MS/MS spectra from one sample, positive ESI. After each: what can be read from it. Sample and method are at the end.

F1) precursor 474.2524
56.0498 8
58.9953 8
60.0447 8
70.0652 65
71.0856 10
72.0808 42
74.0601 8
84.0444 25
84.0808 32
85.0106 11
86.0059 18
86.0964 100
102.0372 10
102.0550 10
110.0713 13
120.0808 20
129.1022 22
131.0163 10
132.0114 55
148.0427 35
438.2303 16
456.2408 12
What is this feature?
The ion is C23H40NO7S+. Confidence 0.95. Observed at 2.5 min.
Peak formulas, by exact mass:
- 456.2408 = C23H38NO6S+ (loss of H2O)
- 438.2303 = C23H36NO5S+ (loss of 2 H2O)
- 148.0427 = C5H10NO2S+
- 132.0114 = C4H6NO2S+
- 131.0163 = C5H7O2S+
- 120.0808 = C8H10N+
- 102.0550 = C4H8NO2+
- 102.0372 = C4H8NS+
- 86.0964 = C5H12N+
- 86.0059 = C3H4NS+
- 85.0106 = C4H5S+
- 84.0808 = C5H10N+
- 84.0444 = C4H6NO+
- 74.0601 = C3H8NO+
- 72.0808 = C4H10N+
- 71.0856 = C5H11+
- 70.0652 = C4H8N+
- 60.0447 = C2H6NO+
- 58.9953 = C2H3S+
- 56.0498 = C3H6N+

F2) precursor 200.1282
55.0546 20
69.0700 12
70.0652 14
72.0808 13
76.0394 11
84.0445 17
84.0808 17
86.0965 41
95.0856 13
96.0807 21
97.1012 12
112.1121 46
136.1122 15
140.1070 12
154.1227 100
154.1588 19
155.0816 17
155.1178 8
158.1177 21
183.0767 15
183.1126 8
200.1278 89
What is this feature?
Ion C10H18NO3+, likely [M+H]+ of C10H17NO3; structure open. Class: Carboxylic acids and derivatives. Confidence 0.76. Observed at 2.5 min.
Peak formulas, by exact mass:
- 200.1278 = C10H18NO3+ precursor
- 158.1177 = C8H16NO2+ (loss of C2H2O)
- 154.1227 = C9H16NO+ (loss of CH2O2)
- 140.1070 = C8H14NO+ (loss of C2H4O2)
- 136.1122 = C9H14N+ (loss of CH2O2 + H2O)
- 112.1121 = C7H14N+ (loss of C3H4O3)
- 97.1012 = C7H13+
- 96.0807 = C6H10N+
- 95.0856 = C7H11+
- 86.0965 = C5H12N+
- 84.0808 = C5H10N+
- 84.0445 = C4H6NO+
- 76.0394 = C2H6NO2+
- 72.0808 = C4H10N+
- 70.0652 = C4H8N+
- 69.0700 = C5H9+
- 55.0546 = C4H7+
Possible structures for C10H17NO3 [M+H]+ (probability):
- 3-methyl-2-[[(Z)-4-oxopent-2-en-2-yl]amino]butanoic acid, CC(=O)C=C(C)NC(C(=O)O)C(C)C, p=0.45
- other, p=0.55

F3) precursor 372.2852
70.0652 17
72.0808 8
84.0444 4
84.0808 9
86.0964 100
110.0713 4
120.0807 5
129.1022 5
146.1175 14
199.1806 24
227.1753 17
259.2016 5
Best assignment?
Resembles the [M+H]+ spectrum of isoleucylisoleucyllysine (CCC(C)C(N)C(=O)NC(C(=O)NC(CCCCN)C(=O)O)C(C)CC, m/z 373.2809); the precursor differs by +CH -N. Likely C19H37N3O4, observed as [M+H]+. Treat the relationship as a lead only. Observed at 2.5 min.
Peak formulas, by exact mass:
- 259.2016 = C13H27N2O3+
- 227.1753 = C12H23N2O2+
- 199.1806 = C11H23N2O+
- 146.1175 = C7H16NO2+
- 129.1022 = C6H13N2O+
- 120.0807 = C8H10N+
- 110.0713 = C5H8N3+
- 86.0964 = C5H12N+
- 84.0808 = C5H10N+
- 84.0444 = C4H6NO+
- 72.0808 = C4H10N+
- 70.0652 = C4H8N+

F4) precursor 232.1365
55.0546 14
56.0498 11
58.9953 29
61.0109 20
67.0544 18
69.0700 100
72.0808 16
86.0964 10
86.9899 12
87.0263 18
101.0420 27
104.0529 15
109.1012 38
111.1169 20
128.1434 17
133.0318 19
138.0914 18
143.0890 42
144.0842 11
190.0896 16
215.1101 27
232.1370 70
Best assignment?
Ion C11H22NO2S+, likely [M+H]+ of C11H21NO2S; structure open. Class: Carboxylic acids and derivatives. Confidence 0.94. Observed at 2.5 min.
Peak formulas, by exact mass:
- 232.1370 = C11H22NO2S+ precursor
- 215.1101 = C11H19O2S+ (loss of NH3)
- 190.0896 = C8H16NO2S+ (loss of C3H6)
- 144.0842 = C7H14NS+ (loss of C4H8O2)
- 143.0890 = C8H15S+ (loss of C3H7NO2)
- 138.0914 = C8H12NO+ (loss of C3H10OS)
- 133.0318 = C5H9O2S+ (loss of C6H13N)
- 128.1434 = C8H18N+
- 111.1169 = C8H15+
- 109.1012 = C8H13+
- 104.0529 = C4H10NS+
- 101.0420 = C5H9S+
- 87.0263 = C4H7S+
- 86.9899 = C3H3OS+
- 86.0964 = C5H12N+
- 72.0808 = C4H10N+
- 69.0700 = C5H9+
- 67.0544 = C5H7+
- 61.0109 = C2H5S+
- 58.9953 = C2H3S+
- 56.0498 = C3H6N+
- 55.0546 = C4H7+
Possible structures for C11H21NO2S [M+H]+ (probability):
- 2-heptan-3-yl-1,3-thiazolidine-4-carboxylic acid, CCCCC(CC)C1NC(C(=O)O)CS1, p=0.29
- 2-heptyl-1,3-thiazolidine-4-carboxylic acid, CCCCCCCC1NC(C(=O)O)CS1, p=0.18
- CCCCCC(C)C1NC(C(=O)O)CS1 (in silico), p=0.03
- other, p=0.50

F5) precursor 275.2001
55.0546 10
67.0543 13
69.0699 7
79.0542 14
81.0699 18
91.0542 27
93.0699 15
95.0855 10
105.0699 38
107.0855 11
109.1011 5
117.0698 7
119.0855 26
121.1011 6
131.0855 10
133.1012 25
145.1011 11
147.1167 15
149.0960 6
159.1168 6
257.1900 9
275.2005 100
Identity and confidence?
The ion is C18H27O2+. Class: Fatty Acyls. Confidence 1.00. Observed at 2.6 min.
Peak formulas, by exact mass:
- 275.2005 = C18H27O2+ precursor
- 257.1900 = C18H25O+ (loss of H2O)
- 159.1168 = C12H15+
- 149.0960 = C10H13O+
- 147.1167 = C11H15+
- 145.1011 = C11H13+
- 133.1012 = C10H13+
- 131.0855 = C10H11+
- 121.1011 = C9H13+
- 119.0855 = C9H11+
- 117.0698 = C9H9+
- 109.1011 = C8H13+
- 107.0855 = C8H11+
- 105.0699 = C8H9+
- 95.0855 = C7H11+
- 93.0699 = C7H9+
- 91.0542 = C7H7+
- 81.0699 = C6H9+
- 79.0542 = C6H7+
- 69.0699 = C5H9+
- 67.0543 = C5H7+
- 55.0546 = C4H7+

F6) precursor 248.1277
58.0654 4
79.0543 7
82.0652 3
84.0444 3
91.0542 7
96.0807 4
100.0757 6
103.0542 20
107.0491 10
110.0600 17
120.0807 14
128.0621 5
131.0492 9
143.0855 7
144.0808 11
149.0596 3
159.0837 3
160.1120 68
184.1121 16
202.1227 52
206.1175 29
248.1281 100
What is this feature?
Ion C14H18NO3+, likely [M+H]+ of C14H17NO3; structure open. Class: Carboxylic acids and derivatives. Confidence 0.98. Observed at 2.6 min.
Peak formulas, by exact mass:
- 248.1281 = C14H18NO3+ precursor
- 206.1175 = C12H16NO2+ (loss of C2H2O)
- 202.1227 = C13H16NO+ (loss of CH2O2)
- 184.1121 = C13H14N+ (loss of CH2O2 + H2O)
- 160.1120 = C11H14N+ (loss of C3H4O3)
- 149.0596 = C9H9O2+ (loss of C5H9NO)
- 144.0808 = C10H10N+
- 143.0855 = C11H11+
- 131.0492 = C9H7O+
- 120.0807 = C8H10N+
- 110.0600 = C6H8NO+
- 107.0491 = C7H7O+
- 103.0542 = C8H7+
- 100.0757 = C5H10NO+
- 96.0807 = C6H10N+
- 91.0542 = C7H7+
- 84.0444 = C4H6NO+
- 82.0652 = C5H8N+
- 79.0543 = C6H7+
- 58.0654 = C3H8N+
Possible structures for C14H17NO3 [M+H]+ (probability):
- 2-(4-oxopent-2-en-2-ylamino)-3-phenylpropanoic acid, CC(=O)C=C(C)NC(Cc1ccccc1)C(=O)O, p=0.44
- other, p=0.56

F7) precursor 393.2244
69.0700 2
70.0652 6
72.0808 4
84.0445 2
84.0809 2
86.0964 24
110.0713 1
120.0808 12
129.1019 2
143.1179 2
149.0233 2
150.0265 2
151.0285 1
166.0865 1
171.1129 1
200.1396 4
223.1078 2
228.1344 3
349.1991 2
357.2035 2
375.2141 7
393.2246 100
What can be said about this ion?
Formula C18H28N6O4 ([M+H]+), rings plus double bonds: 8. No structure assigned. Observed at 2.6 min.
Peak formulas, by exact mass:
- 393.2246 = C18H29N6O4+ precursor
- 375.2141 = C18H27N6O3+ (loss of H2O)
- 357.2035 = C18H25N6O2+ (loss of 2 H2O)
- 349.1991 = C16H25N6O3+ (loss of C2H4O)
- 228.1344 = C10H18N3O3+
- 223.1078 = C11H15N2O3+
- 200.1396 = C9H18N3O2+
- 171.1129 = C8H15N2O2+
- 166.0865 = C9H12NO2+
- 149.0233 = C8H5O3+
- 143.1179 = C7H15N2O+
- 129.1019 = C6H13N2O+
- 120.0808 = C8H10N+
- 110.0713 = C5H8N3+
- 86.0964 = C5H12N+
- 84.0809 = C5H10N+
- 84.0445 = C4H6NO+
- 72.0808 = C4H10N+
- 70.0652 = C4H8N+
- 69.0700 = C5H9+

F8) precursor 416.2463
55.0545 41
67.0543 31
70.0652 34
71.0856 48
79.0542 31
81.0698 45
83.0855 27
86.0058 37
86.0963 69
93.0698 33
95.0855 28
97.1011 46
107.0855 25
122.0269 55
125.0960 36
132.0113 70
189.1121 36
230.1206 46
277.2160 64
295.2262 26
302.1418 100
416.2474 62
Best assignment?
Ion formula probably C21H38NO5S+. Confidence 0.70. Observed at 2.6 min.
Peak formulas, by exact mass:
- 416.2474 = C21H38NO5S+ precursor
- 302.1418 = C14H24NO4S+
- 295.2262 = C18H31O3+
- 277.2160 = C18H29O2+
- 230.1206 = C11H20NO2S+
- 189.1121 = C9H17O4+
- 132.0113 = C4H6NO2S+
- 125.0960 = C8H13O+
- 122.0269 = C3H8NO2S+
- 107.0855 = C8H11+
- 97.1011 = C7H13+
- 95.0855 = C7H11+
- 93.0698 = C7H9+
- 86.0963 = C5H12N+
- 86.0058 = C3H4NS+
- 83.0855 = C6H11+
- 81.0698 = C6H9+
- 79.0542 = C6H7+
- 71.0856 = C5H11+
- 70.0652 = C4H8N+
- 67.0543 = C5H7+
- 55.0545 = C4H7+

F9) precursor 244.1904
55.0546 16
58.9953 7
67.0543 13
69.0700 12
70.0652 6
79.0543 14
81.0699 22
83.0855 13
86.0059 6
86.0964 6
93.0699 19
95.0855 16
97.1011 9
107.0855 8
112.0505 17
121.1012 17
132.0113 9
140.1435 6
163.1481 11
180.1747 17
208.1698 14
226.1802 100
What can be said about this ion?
Ion C13H26NO3+, likely [M+H]+ of C13H25NO3; structure open. Class: Fatty Acyls. Confidence 0.94. Observed at 2.6 min.
Peak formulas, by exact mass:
- 226.1802 = C13H24NO2+ (loss of H2O)
- 208.1698 = C13H22NO+ (loss of 2 H2O)
- 180.1747 = C12H22N+ (loss of CH2O2 + H2O)
- 163.1481 = C12H19+ (loss of CH7NO3)
- 140.1435 = C9H18N+
- 121.1012 = C9H13+
- 107.0855 = C8H11+
- 97.1011 = C7H13+
- 95.0855 = C7H11+
- 93.0699 = C7H9+
- 86.0964 = C5H12N+
- 83.0855 = C6H11+
- 81.0699 = C6H9+
- 79.0543 = C6H7+
- 70.0652 = C4H8N+
- 69.0700 = C5H9+
- 67.0543 = C5H7+
- 55.0546 = C4H7+
Possible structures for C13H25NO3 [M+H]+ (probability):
- 13-amino-13-oxotridecanoic acid, NC(=O)CCCCCCCCCCCC(=O)O (in silico), p=0.21
- other, p=0.79

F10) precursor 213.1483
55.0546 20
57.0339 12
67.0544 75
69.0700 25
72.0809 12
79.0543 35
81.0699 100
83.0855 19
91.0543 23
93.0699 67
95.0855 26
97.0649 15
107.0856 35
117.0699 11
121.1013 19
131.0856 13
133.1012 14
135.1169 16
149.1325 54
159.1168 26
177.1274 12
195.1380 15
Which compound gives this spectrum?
The ion is C12H21O3+. Confidence 1.00. Observed at 2.6 min.
Peak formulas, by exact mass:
- 195.1380 = C12H19O2+ (loss of H2O)
- 177.1274 = C12H17O+ (loss of 2 H2O)
- 159.1168 = C12H15+ (loss of 3 H2O)
- 149.1325 = C11H17+ (loss of CH2O2 + H2O)
- 135.1169 = C10H15+ (loss of C2H6O3)
- 133.1012 = C10H13+ (loss of C2H8O3)
- 131.0856 = C10H11+ (loss of C2H10O3)
- 121.1013 = C9H13+ (loss of C3H8O3)
- 117.0699 = C9H9+ (loss of C3H12O3)
- 107.0856 = C8H11+
- 97.0649 = C6H9O+
- 95.0855 = C7H11+
- 93.0699 = C7H9+
- 91.0543 = C7H7+
- 83.0855 = C6H11+
- 81.0699 = C6H9+
- 79.0543 = C6H7+
- 69.0700 = C5H9+
- 67.0544 = C5H7+
- 57.0339 = C3H5O+
- 55.0546 = C4H7+

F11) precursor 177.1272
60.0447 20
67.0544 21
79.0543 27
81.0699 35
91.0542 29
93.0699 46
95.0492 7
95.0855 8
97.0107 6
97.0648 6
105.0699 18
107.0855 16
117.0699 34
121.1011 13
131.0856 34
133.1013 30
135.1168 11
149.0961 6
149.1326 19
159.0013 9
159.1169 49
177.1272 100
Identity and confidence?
The ion is C12H17O+. Confidence 1.00. Observed at 2.7 min.
Peak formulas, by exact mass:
- 177.1272 = C12H17O+ precursor
- 159.1169 = C12H15+ (loss of H2O)
- 149.1326 = C11H17+ (loss of CO)
- 149.0961 = C10H13O+ (loss of C2H4)
- 135.1168 = C10H15+ (loss of C2H2O)
- 133.1013 = C10H13+ (loss of C2H4O)
- 131.0856 = C10H11+ (loss of C2H6O)
- 121.1011 = C9H13+ (loss of C3H4O)
- 117.0699 = C9H9+ (loss of C3H8O)
- 107.0855 = C8H11+ (loss of C4H6O)
- 105.0699 = C8H9+ (loss of C4H8O)
- 97.0648 = C6H9O+ (loss of C6H8)
- 95.0855 = C7H11+ (loss of C5H6O)
- 95.0492 = C6H7O+ (loss of C6H10)
- 93.0699 = C7H9+ (loss of C5H8O)
- 91.0542 = C7H7+ (loss of C5H10O)
- 81.0699 = C6H9+ (loss of C6H8O)
- 79.0543 = C6H7+ (loss of C6H10O)
- 67.0544 = C5H7+

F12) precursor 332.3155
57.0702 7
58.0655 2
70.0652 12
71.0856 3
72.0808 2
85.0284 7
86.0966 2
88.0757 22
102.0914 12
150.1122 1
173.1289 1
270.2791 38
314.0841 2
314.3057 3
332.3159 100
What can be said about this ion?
The ion is C19H42NO3+. Confidence 0.99. Observed at 2.7 min.
Peak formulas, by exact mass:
- 332.3159 = C19H42NO3+ precursor
- 314.3057 = C19H40NO2+ (loss of H2O)
- 270.2791 = C17H36NO+ (loss of C2H6O2)
- 102.0914 = C5H12NO+
- 88.0757 = C4H10NO+
- 86.0966 = C5H12N+
- 85.0284 = C4H5O2+
- 72.0808 = C4H10N+
- 71.0856 = C5H11+
- 70.0652 = C4H8N+
- 58.0655 = C3H8N+
- 57.0702 = C4H9+

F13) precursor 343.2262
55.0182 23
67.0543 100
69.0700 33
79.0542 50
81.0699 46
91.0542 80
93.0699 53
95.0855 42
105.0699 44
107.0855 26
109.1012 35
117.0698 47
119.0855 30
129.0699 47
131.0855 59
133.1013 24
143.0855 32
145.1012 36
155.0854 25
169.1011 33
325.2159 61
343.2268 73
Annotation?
The ion is C22H31O3+. Confidence 1.00. Observed at 2.7 min.
Peak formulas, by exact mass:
- 343.2268 = C22H31O3+ precursor
- 325.2159 = C22H29O2+ (loss of H2O)
- 169.1011 = C13H13+
- 155.0854 = C12H11+
- 145.1012 = C11H13+
- 143.0855 = C11H11+
- 133.1013 = C10H13+
- 131.0855 = C10H11+
- 129.0699 = C10H9+
- 119.0855 = C9H11+
- 117.0698 = C9H9+
- 109.1012 = C8H13+
- 107.0855 = C8H11+
- 105.0699 = C8H9+
- 95.0855 = C7H11+
- 93.0699 = C7H9+
- 91.0542 = C7H7+
- 81.0699 = C6H9+
- 79.0542 = C6H7+
- 69.0700 = C5H9+
- 67.0543 = C5H7+
- 55.0182 = C3H3O+

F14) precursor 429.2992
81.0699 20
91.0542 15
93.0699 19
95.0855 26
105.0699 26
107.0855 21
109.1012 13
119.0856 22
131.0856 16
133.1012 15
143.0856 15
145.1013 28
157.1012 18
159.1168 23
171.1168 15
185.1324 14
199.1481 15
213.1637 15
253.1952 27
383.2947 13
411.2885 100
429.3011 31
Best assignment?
The ion is C27H41O4+. Class: Steroids and steroid derivatives. Confidence 1.00. Observed at 2.8 min.
Peak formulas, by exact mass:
- 429.3011 = C27H41O4+ precursor
- 411.2885 = C27H39O3+ (loss of H2O)
- 383.2947 = C26H39O2+ (loss of CH2O2)
- 253.1952 = C19H25+
- 213.1637 = C16H21+
- 199.1481 = C15H19+
- 185.1324 = C14H17+
- 171.1168 = C13H15+
- 159.1168 = C12H15+
- 157.1012 = C12H13+
- 145.1013 = C11H13+
- 143.0856 = C11H11+
- 133.1012 = C10H13+
- 131.0856 = C10H11+
- 119.0856 = C9H11+
- 109.1012 = C8H13+
- 107.0855 = C8H11+
- 105.0699 = C8H9+
- 95.0855 = C7H11+
- 93.0699 = C7H9+
- 91.0542 = C7H7+
- 81.0699 = C6H9+

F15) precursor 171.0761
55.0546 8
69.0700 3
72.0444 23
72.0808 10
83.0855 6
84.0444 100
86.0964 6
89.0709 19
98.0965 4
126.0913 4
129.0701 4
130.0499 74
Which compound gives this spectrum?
The ion is C7H11N2O3+. Class: Carboxylic acids and derivatives. Confidence 1.00. Observed at 2.8 min.
Peak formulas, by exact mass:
- 130.0499 = C5H8NO3+ (loss of C2H3N)
- 89.0709 = C3H9N2O+ (loss of C4H2O2)
- 84.0444 = C4H6NO+ (loss of C3H5NO2)
- 83.0855 = C6H11+ (loss of CN2O3)
- 72.0808 = C4H10N+ (loss of C3HNO3)
- 72.0444 = C3H6NO+ (loss of C4H5NO2)
- 55.0546 = C4H7+

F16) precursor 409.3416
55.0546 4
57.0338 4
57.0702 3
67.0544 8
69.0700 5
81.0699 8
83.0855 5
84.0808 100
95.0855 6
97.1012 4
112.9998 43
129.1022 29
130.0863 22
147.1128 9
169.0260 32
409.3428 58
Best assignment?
[M+H]+ of FA 18:2 amide of lysine, C24H44N2O3; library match, given at the level the spectrum supports. Belongs to N-acyl amide. Observed at 2.8 min.
Peak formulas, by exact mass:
- 409.3428 = C24H45N2O3+ precursor
- 147.1128 = C6H15N2O2+
- 130.0863 = C6H12NO2+
- 129.1022 = C6H13N2O+
- 97.1012 = C7H13+
- 95.0855 = C7H11+
- 84.0808 = C5H10N+
- 83.0855 = C6H11+
- 81.0699 = C6H9+
- 69.0700 = C5H9+
- 67.0544 = C5H7+
- 55.0546 = C4H7+

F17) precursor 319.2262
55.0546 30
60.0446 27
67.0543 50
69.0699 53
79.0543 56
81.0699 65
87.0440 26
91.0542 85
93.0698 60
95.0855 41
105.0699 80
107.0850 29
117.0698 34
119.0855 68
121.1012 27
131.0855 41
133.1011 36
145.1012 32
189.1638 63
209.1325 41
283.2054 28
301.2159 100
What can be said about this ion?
The ion is best explained as C20H31O3+. Observed at 2.8 min.
Peak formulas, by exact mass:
- 301.2159 = C20H29O2+ (loss of H2O)
- 283.2054 = C20H27O+ (loss of 2 H2O)
- 189.1638 = C14H21+
- 145.1012 = C11H13+
- 133.1011 = C10H13+
- 131.0855 = C10H11+
- 121.1012 = C9H13+
- 119.0855 = C9H11+
- 117.0698 = C9H9+
- 107.0850 = C8H11+
- 105.0699 = C8H9+
- 95.0855 = C7H11+
- 93.0698 = C7H9+
- 91.0542 = C7H7+
- 87.0440 = C4H7O2+
- 81.0699 = C6H9+
- 79.0543 = C6H7+
- 69.0699 = C5H9+
- 67.0543 = C5H7+
- 55.0546 = C4H7+

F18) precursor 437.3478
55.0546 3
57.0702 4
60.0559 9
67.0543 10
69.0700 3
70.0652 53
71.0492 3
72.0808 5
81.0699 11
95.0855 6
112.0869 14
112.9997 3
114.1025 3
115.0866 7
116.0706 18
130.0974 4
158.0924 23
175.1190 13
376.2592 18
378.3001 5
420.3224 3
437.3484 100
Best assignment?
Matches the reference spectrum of FA 18:2 amide of arginine: C24H44N4O3, ion [M+H]+. (N-acyl amide). Observed at 2.8 min.
Peak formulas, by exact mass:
- 437.3484 = C24H45N4O3+ precursor
- 420.3224 = C24H42N3O3+ (loss of NH3)
- 378.3001 = C23H40NO3+ (loss of CH5N3)
- 175.1190 = C6H15N4O2+
- 158.0924 = C6H12N3O2+
- 130.0974 = C5H12N3O+
- 116.0706 = C5H10NO2+
- 115.0866 = C5H11N2O+
- 114.1025 = C5H12N3+
- 112.0869 = C5H10N3+
- 95.0855 = C7H11+
- 81.0699 = C6H9+
- 72.0808 = C4H10N+
- 71.0492 = C4H7O+
- 70.0652 = C4H8N+
- 69.0700 = C5H9+
- 67.0543 = C5H7+
- 57.0702 = C4H9+
- 55.0546 = C4H7+

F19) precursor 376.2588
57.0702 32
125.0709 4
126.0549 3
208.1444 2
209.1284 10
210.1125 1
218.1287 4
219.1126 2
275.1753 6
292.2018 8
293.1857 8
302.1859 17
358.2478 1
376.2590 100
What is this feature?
The ion is C21H34N3O3+. Confidence 0.97. Observed at 2.8 min.
Peak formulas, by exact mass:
- 376.2590 = C21H34N3O3+ precursor
- 302.1859 = C17H24N3O2+ (loss of C4H10O)
- 293.1857 = C16H25N2O3+ (loss of C5H9N)
- 292.2018 = C16H26N3O2+ (loss of C5H8O)
- 275.1753 = C16H23N2O2+
- 219.1126 = C12H15N2O2+
- 218.1287 = C12H16N3O+
- 209.1284 = C11H17N2O2+
- 208.1444 = C11H18N3O+
- 126.0549 = C6H8NO2+
- 125.0709 = C6H9N2O+
- 57.0702 = C4H9+

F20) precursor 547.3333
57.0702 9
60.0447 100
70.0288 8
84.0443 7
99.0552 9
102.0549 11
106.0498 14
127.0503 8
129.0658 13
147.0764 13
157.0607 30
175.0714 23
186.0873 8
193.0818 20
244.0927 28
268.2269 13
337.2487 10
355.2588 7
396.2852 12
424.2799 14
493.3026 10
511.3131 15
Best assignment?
Ion C25H47N4O9+, likely [M+H]+ of C25H46N4O9; structure open. Class: Polypeptides. Confidence 0.99. Observed at 2.8 min.
Peak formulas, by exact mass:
- 511.3131 = C25H43N4O7+ (loss of 2 H2O)
- 493.3026 = C25H41N4O6+ (loss of 3 H2O)
- 424.2799 = C22H38N3O5+
- 396.2852 = C21H38N3O4+
- 355.2588 = C19H35N2O4+
- 337.2487 = C19H33N2O3+
- 268.2269 = C16H30NO2+
- 244.0927 = C9H14N3O5+
- 193.0818 = C6H13N2O5+
- 186.0873 = C7H12N3O3+
- 175.0714 = C6H11N2O4+
- 157.0607 = C6H9N2O3+
- 147.0764 = C5H11N2O3+
- 129.0658 = C5H9N2O2+
- 127.0503 = C5H7N2O2+
- 106.0498 = C3H8NO3+
- 102.0549 = C4H8NO2+
- 99.0552 = C4H7N2O+
- 84.0443 = C4H6NO+
- 70.0288 = C3H4NO+
- 60.0447 = C2H6NO+
- 57.0702 = C4H9+
Possible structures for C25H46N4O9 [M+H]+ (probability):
- CCCCCCCCCCCCCC(=O)NCC(=O)NC(CO)C(=O)NC(CO)C(=O)NC(CO)C(=O)O (in silico), p=0.15
- other, p=0.85

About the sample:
Source: Mus musculus
MS platform: Q Exactive
Material: small intestine tissue
Health: Chagas disease
Time: 12 days post infection
Setting: duodenum
Method: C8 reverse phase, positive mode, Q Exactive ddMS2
Treatment: Trypanosoma cruzi infection
Distance from anus: 50 cm
Data set: Mice GIMap Small-Intestine Positive
MassIVE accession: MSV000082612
